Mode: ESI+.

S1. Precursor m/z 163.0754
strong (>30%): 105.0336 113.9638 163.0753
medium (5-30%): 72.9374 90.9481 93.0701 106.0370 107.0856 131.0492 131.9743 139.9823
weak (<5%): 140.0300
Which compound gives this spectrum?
Ion formula C10H11O2+; adduct and structure open. (p = 0.94). RT 253 s.
Possible structures (probability): 3-hydroxypropyl benzoate, O=C(OCCCO)c1ccccc1 as [M+H-H2O]+, p=0.05 | Benzoylacetone, CC(=O)CC(=O)c1ccccc1 as [M+H]+, p=0.05 | Allyl benzoate, C=CCOC(=O)c1ccccc1 as [M+H]+, p=0.04 | other, p=0.86
Assigned peaks: 93.0701: C7H9+ (loss of C3H2O2) | 105.0336: C7H5O+ (loss of C3H6O) | 107.0856: C8H11+ (loss of C2O2) | 131.0492: C9H7O+ (loss of CH4O) | 163.0753: C10H11O2+ (precursor)

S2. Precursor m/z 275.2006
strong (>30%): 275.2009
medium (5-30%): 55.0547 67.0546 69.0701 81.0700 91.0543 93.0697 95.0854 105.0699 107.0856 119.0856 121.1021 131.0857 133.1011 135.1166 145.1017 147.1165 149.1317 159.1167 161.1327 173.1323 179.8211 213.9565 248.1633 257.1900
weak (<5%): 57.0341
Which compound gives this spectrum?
Ion formula C18H27O2+; adduct and structure open. Class: Fatty Acyls. (p = 1.00). RT 268 s.
Assigned peaks: 55.0547: C4H7+ | 57.0341: C3H5O+ | 67.0546: C5H7+ | 69.0701: C5H9+ | 81.0700: C6H9+ | 91.0543: C7H7+ | 93.0697: C7H9+ | 95.0854: C7H11+ | 105.0699: C8H9+ | 107.0856: C8H11+ | 119.0856: C9H11+ | 121.1021: C9H13+ | 131.0857: C10H11+ | 133.1011: C10H13+ | 135.1166: C10H15+ | 145.1017: C11H13+ | 147.1165: C11H15+ | 149.1317: C11H17+ | 159.1167: C12H15+ | 161.1327: C12H17+ | 173.1323: C13H17+ | 257.1900: C18H25O+ (loss of H2O) | 275.2009: C18H27O2+ (precursor)

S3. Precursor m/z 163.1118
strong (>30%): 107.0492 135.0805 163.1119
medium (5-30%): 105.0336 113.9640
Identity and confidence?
Ion formula C11H15O+; adduct and structure open. (p = 1.00). RT 258 s.
Possible structures for C11H16O2 [M+H-H2O]+ (probability): 1-(4-ethoxyphenyl)propan-1-ol, CCOc1ccc(C(O)CC)cc1, p=0.18 | other, p=0.82
Assigned peaks: 105.0336: C7H5O+ (loss of C4H10) | 107.0492: C7H7O+ (loss of C4H8) | 135.0805: C9H11O+ (loss of C2H4) | 163.1119: C11H15O+ (precursor)

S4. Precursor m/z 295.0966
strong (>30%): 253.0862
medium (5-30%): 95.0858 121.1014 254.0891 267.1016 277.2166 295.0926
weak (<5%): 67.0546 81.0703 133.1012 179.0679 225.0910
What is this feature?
Ion formula C18H15O4+; adduct and structure open. (p = 0.96). RT 263 s.
Assigned peaks: 67.0546: C5H7+ | 81.0703: C6H9+ | 225.0910: C15H13O2+ (loss of C3H2O2) | 253.0862: C16H13O3+ (loss of C2H2O) | 267.1016: C17H15O3+ (loss of CO)

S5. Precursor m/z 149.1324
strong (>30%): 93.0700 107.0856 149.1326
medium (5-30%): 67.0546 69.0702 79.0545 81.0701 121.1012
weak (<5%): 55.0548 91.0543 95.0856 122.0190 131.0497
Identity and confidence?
Ion formula C11H17+; adduct and structure open. (p = 1.00). RT 263 s.
Assigned peaks: 55.0548: C4H7+ (loss of C7H10) | 67.0546: C5H7+ (loss of C6H10) | 69.0702: C5H9+ (loss of C6H8) | 79.0545: C6H7+ (loss of C5H10) | 81.0701: C6H9+ (loss of C5H8) | 91.0543: C7H7+ (loss of C4H10) | 93.0700: C7H9+ (loss of C4H8) | 95.0856: C7H11+ (loss of C4H6) | 107.0856: C8H11+ (loss of C3H6) | 121.1012: C9H13+ (loss of C2H4) | 149.1326: C11H17+ (precursor)

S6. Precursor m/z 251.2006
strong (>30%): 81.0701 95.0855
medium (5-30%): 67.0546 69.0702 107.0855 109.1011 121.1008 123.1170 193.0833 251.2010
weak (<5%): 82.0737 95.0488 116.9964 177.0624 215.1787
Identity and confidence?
Ion formula C16H27O2+; adduct and structure open. (p = 1.00). RT 257 s.
Assigned peaks: 67.0546: C5H7+ | 69.0702: C5H9+ | 81.0701: C6H9+ | 95.0488: C6H7O+ | 95.0855: C7H11+ | 107.0855: C8H11+ | 109.1011: C8H13+ | 121.1008: C9H13+ | 123.1170: C9H15+ | 215.1787: C16H23+ (loss of 2 H2O) | 251.2010: C16H27O2+ (precursor)

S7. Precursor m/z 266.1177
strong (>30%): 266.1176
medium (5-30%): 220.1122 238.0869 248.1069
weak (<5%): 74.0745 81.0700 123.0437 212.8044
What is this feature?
Ion formula C17H16NO2+; adduct and structure open. (p = 0.99). RT 252 s.
Assigned peaks: 81.0700: C6H9+ | 123.0437: C7H7O2+ | 220.1122: C16H14N+ (loss of CH2O2) | 238.0869: C15H12NO2+ (loss of C2H4) | 248.1069: C17H14NO+ (loss of H2O) | 266.1176: C17H16NO2+ (precursor)

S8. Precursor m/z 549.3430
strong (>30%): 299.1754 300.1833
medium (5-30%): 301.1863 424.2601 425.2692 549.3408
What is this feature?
No annotation. RT 259 s.

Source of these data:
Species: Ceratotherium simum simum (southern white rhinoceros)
Instrument: Q Exactive
Preparation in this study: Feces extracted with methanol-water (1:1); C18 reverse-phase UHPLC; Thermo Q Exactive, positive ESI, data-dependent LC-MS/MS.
Extract: methanol-water (1:1)
Latitude and longitude as deposited: 32.88 N, 117.23 W
Setting: zoo
Material: feces
Method: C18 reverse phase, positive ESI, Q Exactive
Sex: female
Health: healthy
Title: SD Zoo - Rhino fecal samples 2019
